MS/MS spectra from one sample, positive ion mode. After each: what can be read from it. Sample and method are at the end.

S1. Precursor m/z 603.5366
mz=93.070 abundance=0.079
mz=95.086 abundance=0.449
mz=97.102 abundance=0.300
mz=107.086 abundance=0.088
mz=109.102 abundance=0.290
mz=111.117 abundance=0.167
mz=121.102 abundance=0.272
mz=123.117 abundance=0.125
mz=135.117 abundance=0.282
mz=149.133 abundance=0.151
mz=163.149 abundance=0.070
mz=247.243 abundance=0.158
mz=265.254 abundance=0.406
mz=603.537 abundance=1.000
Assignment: The ion is C39H71O4+. (p = 1.00). Eluted at 1534 s.
Peaks: 603.537: C39H71O4+ precursor; 265.254: C18H33O+; 247.243: C18H31+; 163.149: C12H19+; 149.133: C11H17+; 135.117: C10H15+; 123.117: C9H15+; 121.102: C9H13+; 111.117: C8H15+; 109.102: C8H13+; 107.086: C8H11+; 97.102: C7H13+; 95.086: C7H11+; 93.070: C7H9+

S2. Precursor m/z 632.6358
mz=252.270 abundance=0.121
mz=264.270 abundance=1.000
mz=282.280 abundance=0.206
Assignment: Level 3: Cer 18:1;O2/24:0 | C42H83NO3 | [M+H-H2O]+. Eluted at 1532 s.
Peaks: 282.280: C18H36NO+; 264.270: C18H34N+; 252.270: C17H34N+

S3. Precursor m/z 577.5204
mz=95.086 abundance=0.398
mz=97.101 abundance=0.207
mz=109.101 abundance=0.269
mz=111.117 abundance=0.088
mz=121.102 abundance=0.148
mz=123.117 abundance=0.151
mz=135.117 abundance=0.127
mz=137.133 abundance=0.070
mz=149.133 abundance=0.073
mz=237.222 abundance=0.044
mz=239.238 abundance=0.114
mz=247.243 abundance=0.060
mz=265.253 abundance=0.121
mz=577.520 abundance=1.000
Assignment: The ion is C37H69O4+. (p = 1.00). Eluted at 1415 s.
Peaks: 577.520: C37H69O4+ precursor; 265.253: C18H33O+; 247.243: C18H31+; 239.238: C16H31O+; 237.222: C16H29O+; 149.133: C11H17+; 137.133: C10H17+; 135.117: C10H15+; 123.117: C9H15+; 121.102: C9H13+; 111.117: C8H15+; 109.101: C8H13+; 97.101: C7H13+; 95.086: C7H11+

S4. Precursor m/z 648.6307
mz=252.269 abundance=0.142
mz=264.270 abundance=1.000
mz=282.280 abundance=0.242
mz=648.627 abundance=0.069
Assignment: Head-group and chain ions give ceramide: Cer 18:1;O2/24:1, C42H81NO3, [M+H]+. Eluted at 1476 s.
Peaks: 648.627: C42H82NO3+ precursor; 282.280: C18H36NO+; 264.270: C18H34N+; 252.269: C17H34N+

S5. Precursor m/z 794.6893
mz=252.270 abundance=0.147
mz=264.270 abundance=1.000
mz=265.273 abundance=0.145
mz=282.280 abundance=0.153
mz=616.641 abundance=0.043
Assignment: Ion C48H92NO7+, likely [M+H-H2O]+ of C48H93NO8; structure open. Likely class: Sphingolipids. (p = 0.99). Eluted at 1474 s.
Peaks: 616.641: C42H82NO+; 282.280: C18H36NO+; 264.270: C18H34N+; 252.270: C17H34N+

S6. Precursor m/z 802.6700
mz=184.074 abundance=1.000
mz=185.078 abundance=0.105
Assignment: ether phosphatidylcholine; PC O-38:1; C46H92NO7P; [M+H]+. Eluted at 1446 s.
Peaks: 184.074: C5H15NO4P+

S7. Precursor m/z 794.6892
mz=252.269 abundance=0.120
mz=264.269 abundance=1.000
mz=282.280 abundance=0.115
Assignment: Ion C48H92NO7+, likely [M+H-H2O]+ of C48H93NO8; structure open. Likely class: Sphingolipids. (p = 0.99). Eluted at 1484 s.
Peaks: 282.280: C18H36NO+; 264.269: C18H34N+; 252.269: C17H34N+

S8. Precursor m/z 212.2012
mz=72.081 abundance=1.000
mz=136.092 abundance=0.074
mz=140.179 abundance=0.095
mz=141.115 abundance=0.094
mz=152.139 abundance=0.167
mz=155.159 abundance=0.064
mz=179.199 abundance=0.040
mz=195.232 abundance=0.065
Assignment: The ion is C13H26NO+. (p = 0.92). Eluted at 1575 s.
Peaks: 72.081: C4H10N+

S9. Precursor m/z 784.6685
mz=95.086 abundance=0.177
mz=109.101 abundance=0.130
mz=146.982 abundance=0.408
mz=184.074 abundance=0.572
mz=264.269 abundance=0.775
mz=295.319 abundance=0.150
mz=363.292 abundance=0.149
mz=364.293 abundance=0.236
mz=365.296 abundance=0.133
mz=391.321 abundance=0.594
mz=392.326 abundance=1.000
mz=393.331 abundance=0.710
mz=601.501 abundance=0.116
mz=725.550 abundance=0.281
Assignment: Lipid: HexCer 18:1;O2/22:0 (C46H89NO8, [M+H]+). Eluted at 1421 s.
Peaks: 391.321: C25H43O3+; 363.292: C23H39O3+; 264.269: C18H34N+; 109.101: C8H13+; 95.086: C7H11+

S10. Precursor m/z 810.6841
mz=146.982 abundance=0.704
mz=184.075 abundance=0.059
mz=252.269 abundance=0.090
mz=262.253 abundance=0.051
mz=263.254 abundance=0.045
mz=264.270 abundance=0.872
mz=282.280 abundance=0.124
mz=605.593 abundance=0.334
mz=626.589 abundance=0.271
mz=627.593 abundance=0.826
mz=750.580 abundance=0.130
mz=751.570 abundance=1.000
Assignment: hexosylceramide; HexCer 18:1;O2/24:1; C48H91NO8; [M+H]+. Eluted at 1418 s.
Peaks: 627.593: C39H79O5+; 282.280: C18H36NO+; 264.270: C18H34N+; 262.253: C18H32N+; 252.269: C17H34N+

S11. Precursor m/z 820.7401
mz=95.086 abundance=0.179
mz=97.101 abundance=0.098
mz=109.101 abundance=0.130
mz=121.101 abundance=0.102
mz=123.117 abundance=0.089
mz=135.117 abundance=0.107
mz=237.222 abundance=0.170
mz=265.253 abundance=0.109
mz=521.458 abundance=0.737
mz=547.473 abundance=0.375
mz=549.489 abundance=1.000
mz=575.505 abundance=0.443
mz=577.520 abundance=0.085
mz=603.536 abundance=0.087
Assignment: triacylglycerol; TG 48:2; C51H94O6; [M+NH4]+. Eluted at 1638 s.
Peaks: 603.536: C39H71O4+; 577.520: C37H69O4+; 575.505: C37H67O4+; 549.489: C35H65O4+; 547.473: C35H63O4+; 521.458: C33H61O4+; 265.253: C18H33O+; 237.222: C16H29O+; 135.117: C10H15+; 123.117: C9H15+; 121.101: C9H13+; 109.101: C8H13+; 97.101: C7H13+; 95.086: C7H11+

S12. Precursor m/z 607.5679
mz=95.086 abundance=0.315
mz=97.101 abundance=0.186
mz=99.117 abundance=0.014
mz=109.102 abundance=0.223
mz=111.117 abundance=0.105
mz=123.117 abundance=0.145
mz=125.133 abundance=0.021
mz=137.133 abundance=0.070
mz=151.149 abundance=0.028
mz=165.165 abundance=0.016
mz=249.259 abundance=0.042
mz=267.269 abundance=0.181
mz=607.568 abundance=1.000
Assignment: The ion is C39H75O4+. (p = 1.00). Eluted at 1511 s.
Peaks: 607.568: C39H75O4+ precursor; 267.269: C18H35O+; 249.259: C18H33+; 165.165: C12H21+; 151.149: C11H19+; 137.133: C10H17+; 125.133: C9H17+; 123.117: C9H15+; 111.117: C8H15+; 109.102: C8H13+; 99.117: C7H15+; 97.101: C7H13+; 95.086: C7H11+

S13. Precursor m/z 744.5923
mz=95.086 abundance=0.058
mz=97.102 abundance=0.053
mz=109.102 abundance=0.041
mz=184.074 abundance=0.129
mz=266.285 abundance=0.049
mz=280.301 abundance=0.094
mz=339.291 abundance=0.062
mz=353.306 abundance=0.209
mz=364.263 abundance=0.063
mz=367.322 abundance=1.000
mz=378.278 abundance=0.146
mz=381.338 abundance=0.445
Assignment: Ion C42H83NO7P+, likely [M+H]+ of C42H82NO7P; structure open. (p = 1.00). Eluted at 1417 s.
Peaks: 381.338: C24H45O3+; 378.278: C19H41NO4P+; 367.322: C23H43O3+; 364.263: C18H39NO4P+; 353.306: C22H41O3+; 339.291: C21H39O3+; 280.301: C19H38N+; 266.285: C18H36N+; 184.074: C5H15NO4P+; 109.102: C8H13+; 97.102: C7H13+; 95.086: C7H11+

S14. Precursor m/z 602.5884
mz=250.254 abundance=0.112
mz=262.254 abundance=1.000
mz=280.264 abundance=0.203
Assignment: The ion is C40H76NO2+. Likely class: Fatty Acyls. (p = 1.00). Eluted at 1434 s.
Peaks: 280.264: C18H34NO+; 262.254: C18H32N+; 250.254: C17H32N+

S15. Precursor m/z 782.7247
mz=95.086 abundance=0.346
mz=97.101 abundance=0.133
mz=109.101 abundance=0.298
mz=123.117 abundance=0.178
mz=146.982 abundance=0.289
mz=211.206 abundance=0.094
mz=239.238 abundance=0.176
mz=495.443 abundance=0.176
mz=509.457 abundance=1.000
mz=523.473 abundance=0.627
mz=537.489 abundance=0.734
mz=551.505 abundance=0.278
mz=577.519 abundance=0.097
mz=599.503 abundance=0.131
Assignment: [M+NH4]+ of TG 45:0, C48H92O6 (rule-based lipid annotation). Eluted at 1650 s.
Peaks: 551.505: C35H67O4+; 537.489: C34H65O4+; 523.473: C33H63O4+; 509.457: C32H61O4+; 495.443: C31H59O4+; 239.238: C16H31O+; 211.206: C14H27O+; 123.117: C9H15+; 109.101: C8H13+; 97.101: C7H13+; 95.086: C7H11+

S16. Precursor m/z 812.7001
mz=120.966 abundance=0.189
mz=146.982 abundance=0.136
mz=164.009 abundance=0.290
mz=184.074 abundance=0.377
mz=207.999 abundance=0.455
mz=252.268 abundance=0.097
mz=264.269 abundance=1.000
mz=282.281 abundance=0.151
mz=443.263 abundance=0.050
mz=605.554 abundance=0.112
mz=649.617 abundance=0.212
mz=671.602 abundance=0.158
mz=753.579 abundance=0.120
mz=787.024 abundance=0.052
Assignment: Fragments are those of a hexosylceramide. Mass fits HexCer 18:1;O2/24:0, C48H93NO8, as [M+H]+. Eluted at 1483 s.
Peaks: 649.617: C45H79NO+•; 605.554: C39H73O4+; 282.281: C18H36NO+; 264.269: C18H34N+

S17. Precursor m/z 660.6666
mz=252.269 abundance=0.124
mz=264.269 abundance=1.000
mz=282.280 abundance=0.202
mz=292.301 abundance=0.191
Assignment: Head-group and chain ions give ceramide: Cer 18:1;O2/26:0, C44H87NO3, [M+H-H2O]+. Eluted at 1572 s.
Peaks: 292.301: C20H38N+; 282.280: C18H36NO+; 264.269: C18H34N+; 252.269: C17H34N+

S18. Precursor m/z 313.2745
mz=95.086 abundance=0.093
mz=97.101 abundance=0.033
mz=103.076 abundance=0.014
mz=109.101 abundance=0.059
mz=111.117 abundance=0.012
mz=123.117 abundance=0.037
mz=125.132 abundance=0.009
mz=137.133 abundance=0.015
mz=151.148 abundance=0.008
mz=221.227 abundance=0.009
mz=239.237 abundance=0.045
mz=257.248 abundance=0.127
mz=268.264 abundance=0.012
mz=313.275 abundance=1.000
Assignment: The ion is C19H37O3+. Likely class: Glycerolipids. May be an in-source fragment. (p = 1.00). Eluted at 1413 s.
Peaks: 313.275: C19H37O3+ precursor; 257.248: C16H33O2+; 239.237: C16H31O+; 221.227: C16H29+; 151.148: C11H19+; 137.133: C10H17+; 125.132: C9H17+; 123.117: C9H15+; 111.117: C8H15+; 109.101: C8H13+; 103.076: C5H11O2+; 97.101: C7H13+; 95.086: C7H11+

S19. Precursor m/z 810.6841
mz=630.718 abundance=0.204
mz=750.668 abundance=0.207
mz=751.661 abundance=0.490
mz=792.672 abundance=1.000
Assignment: [M+H]+ of HexCer 42:2;O2, C48H91NO8. (p = 0.90). Eluted at 1418 s.
Peaks: 792.672: C48H90NO7+

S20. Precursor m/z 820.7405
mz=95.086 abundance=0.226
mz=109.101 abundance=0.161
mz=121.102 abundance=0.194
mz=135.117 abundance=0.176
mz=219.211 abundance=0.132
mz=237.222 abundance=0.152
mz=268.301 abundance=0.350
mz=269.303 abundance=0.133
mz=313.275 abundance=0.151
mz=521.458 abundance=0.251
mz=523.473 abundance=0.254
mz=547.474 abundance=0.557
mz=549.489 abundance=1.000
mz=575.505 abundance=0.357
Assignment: The ion is C51H98NO6+. Likely class: Glycerolipids. (p = 0.97). Eluted at 1647 s.
Peaks: 575.505: C37H67O4+; 549.489: C35H65O4+; 547.474: C35H63O4+; 523.473: C33H63O4+; 521.458: C33H61O4+; 313.275: C19H37O3+; 268.301: C18H38N+; 237.222: C16H29O+; 219.211: C16H27+; 135.117: C10H15+; 121.102: C9H13+; 109.101: C8H13+; 95.086: C7H11+

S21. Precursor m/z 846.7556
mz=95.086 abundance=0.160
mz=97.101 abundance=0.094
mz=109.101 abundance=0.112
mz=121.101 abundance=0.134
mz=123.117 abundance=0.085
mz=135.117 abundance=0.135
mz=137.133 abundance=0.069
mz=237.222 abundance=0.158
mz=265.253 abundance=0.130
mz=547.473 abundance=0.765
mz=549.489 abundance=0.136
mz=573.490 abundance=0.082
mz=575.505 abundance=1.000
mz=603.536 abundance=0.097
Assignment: Level 3: TG 50:3 | C53H96O6 | [M+NH4]+. Eluted at 1641 s.
Peaks: 603.536: C39H71O4+; 575.505: C37H67O4+; 573.490: C37H65O4+; 549.489: C35H65O4+; 547.473: C35H63O4+; 265.253: C18H33O+; 237.222: C16H29O+; 137.133: C10H17+; 135.117: C10H15+; 123.117: C9H15+; 121.101: C9H13+; 109.101: C8H13+; 97.101: C7H13+; 95.086: C7H11+

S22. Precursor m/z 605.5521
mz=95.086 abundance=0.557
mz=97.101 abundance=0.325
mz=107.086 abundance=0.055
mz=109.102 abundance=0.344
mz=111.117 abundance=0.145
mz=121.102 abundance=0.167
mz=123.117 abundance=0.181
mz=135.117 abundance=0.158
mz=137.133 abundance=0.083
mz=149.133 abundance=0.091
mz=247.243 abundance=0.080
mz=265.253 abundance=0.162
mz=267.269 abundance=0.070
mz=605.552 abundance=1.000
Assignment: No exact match. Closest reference: DG 34:1 ([M+H-H2O]+ 577.5190), shifted by +28.0313 (+C2H4). Ion formula C39H73O4+. The scaffold is a hypothesis. Eluted at 1466 s.
Peaks: 605.552: C39H73O4+ precursor; 267.269: C18H35O+; 265.253: C18H33O+; 247.243: C18H31+; 149.133: C11H17+; 137.133: C10H17+; 135.117: C10H15+; 123.117: C9H15+; 121.102: C9H13+; 111.117: C8H15+; 109.102: C8H13+; 107.086: C8H11+; 97.101: C7H13+; 95.086: C7H11+

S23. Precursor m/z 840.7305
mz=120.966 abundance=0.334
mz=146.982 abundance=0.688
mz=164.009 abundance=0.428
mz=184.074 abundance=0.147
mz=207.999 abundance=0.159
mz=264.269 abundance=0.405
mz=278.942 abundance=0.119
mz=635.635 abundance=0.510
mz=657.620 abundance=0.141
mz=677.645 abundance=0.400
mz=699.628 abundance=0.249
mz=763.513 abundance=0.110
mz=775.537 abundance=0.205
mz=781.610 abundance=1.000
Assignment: [M+H]+ of HexCer 18:1;O2/26:0, C50H97NO8 (rule-based lipid annotation). Eluted at 1525 s.
Peaks: 677.645: C44H85O4+; 635.635: C42H83O3+; 264.269: C18H34N+

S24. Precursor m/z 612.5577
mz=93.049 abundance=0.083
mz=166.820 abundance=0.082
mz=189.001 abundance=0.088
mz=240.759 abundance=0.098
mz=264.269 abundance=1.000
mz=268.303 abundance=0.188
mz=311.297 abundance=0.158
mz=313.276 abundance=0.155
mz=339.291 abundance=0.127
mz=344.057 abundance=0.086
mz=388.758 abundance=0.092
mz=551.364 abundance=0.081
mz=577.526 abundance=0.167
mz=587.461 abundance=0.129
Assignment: The ion is C37H74NO5+. Likely class: Glycerolipids. (p = 1.00). Eluted at 1415 s.
Peaks: 339.291: C21H39O3+; 313.276: C22H35N+•; 264.269: C18H34N+

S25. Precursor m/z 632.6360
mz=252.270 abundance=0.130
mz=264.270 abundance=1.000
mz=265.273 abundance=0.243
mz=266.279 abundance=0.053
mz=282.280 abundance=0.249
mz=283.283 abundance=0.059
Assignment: [M+H-H2O]+ of Cer 18:1;O2/24:0, C42H83NO3 (rule-based lipid annotation). Eluted at 1476 s.
Peaks: 282.280: C18H36NO+; 264.270: C18H34N+; 252.270: C17H34N+

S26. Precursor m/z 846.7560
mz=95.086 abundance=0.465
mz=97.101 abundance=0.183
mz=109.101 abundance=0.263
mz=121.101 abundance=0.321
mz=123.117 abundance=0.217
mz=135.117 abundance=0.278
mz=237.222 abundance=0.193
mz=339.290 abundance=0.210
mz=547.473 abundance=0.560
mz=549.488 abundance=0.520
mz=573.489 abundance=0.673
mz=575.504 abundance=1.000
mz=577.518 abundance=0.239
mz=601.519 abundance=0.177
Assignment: Level 3: TG 50:3 | C53H96O6 | [M+NH4]+. Eluted at 1650 s.
Peaks: 601.519: C39H69O4+; 577.518: C37H69O4+; 575.504: C37H67O4+; 573.489: C37H65O4+; 549.488: C35H65O4+; 547.473: C35H63O4+; 339.290: C21H39O3+; 237.222: C16H29O+; 135.117: C10H15+; 123.117: C9H15+; 121.101: C9H13+; 109.101: C8H13+; 97.101: C7H13+; 95.086: C7H11+

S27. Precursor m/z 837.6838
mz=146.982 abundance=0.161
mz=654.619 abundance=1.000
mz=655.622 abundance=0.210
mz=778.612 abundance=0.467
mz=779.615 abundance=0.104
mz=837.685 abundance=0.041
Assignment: Ion C47H95N2NaO6P+, likely [M+Na]+ of C47H95N2O6P; structure open. Likely class: Sphingolipids. (p = 0.99). Eluted at 1464 s.
Peaks: 837.685: C47H95N2NaO6P+ precursor; 778.612: C44H86NNaO6P+; 146.982: C2H5NaO4P+

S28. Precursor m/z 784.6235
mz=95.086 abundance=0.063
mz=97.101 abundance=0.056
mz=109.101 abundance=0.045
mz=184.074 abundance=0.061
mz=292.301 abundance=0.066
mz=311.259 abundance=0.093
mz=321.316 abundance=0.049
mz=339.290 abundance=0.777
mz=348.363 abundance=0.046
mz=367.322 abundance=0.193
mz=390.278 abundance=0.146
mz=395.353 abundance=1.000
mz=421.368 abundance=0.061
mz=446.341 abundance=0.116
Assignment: [M+H]+ of PE O-40:3, C45H86NO7P. (p = 0.99). Eluted at 1445 s.
Peaks: 446.341: C24H49NO4P+; 421.368: C27H49O3+; 395.353: C25H47O3+; 390.278: C20H41NO4P+; 367.322: C23H43O3+; 348.363: C24H46N+; 339.290: C21H39O3+; 321.316: C22H41O+; 311.259: C19H35O3+; 292.301: C20H38N+; 184.074: C5H15NO4P+; 109.101: C8H13+; 97.101: C7H13+; 95.086: C7H11+

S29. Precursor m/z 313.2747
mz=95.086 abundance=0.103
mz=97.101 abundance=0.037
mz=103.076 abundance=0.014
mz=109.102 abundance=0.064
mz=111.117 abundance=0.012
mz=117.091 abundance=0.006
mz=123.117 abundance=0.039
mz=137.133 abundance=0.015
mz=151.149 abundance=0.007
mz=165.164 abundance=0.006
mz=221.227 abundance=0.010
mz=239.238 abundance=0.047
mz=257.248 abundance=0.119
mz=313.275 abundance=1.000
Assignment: The ion is C19H37O3+. Likely class: Glycerolipids. (p = 1.00). Eluted at 1516 s.
Peaks: 313.275: C19H37O3+ precursor; 257.248: C16H33O2+; 239.238: C16H31O+; 221.227: C16H29+; 165.164: C12H21+; 151.149: C11H19+; 137.133: C10H17+; 123.117: C9H15+; 117.091: C6H13O2+; 111.117: C8H15+; 109.102: C8H13+; 103.076: C5H11O2+; 97.101: C7H13+; 95.086: C7H11+

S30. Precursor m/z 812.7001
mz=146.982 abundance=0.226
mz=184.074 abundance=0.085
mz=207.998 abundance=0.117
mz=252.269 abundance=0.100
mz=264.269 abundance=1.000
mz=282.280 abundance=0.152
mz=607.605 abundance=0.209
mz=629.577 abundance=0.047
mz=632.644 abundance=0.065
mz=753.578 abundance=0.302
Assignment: hexosylceramide; HexCer 18:1;O2/24:0; C48H93NO8; [M+H]+. Double-bond positions are not determined. Eluted at 1473 s.
Peaks: 607.605: C40H79O3+; 282.280: C18H36NO+; 264.269: C18H34N+; 252.269: C17H34N+

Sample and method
Sample origin: Homo sapiens
Acquired on: LTQ Orbitrap Velos
Study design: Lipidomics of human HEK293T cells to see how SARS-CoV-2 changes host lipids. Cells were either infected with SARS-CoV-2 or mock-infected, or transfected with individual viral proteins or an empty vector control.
Time: 48 h
Strain: HEK293T
Material: cells
Treatment: viral protein NSP5 C145A mutant plasmid
Study: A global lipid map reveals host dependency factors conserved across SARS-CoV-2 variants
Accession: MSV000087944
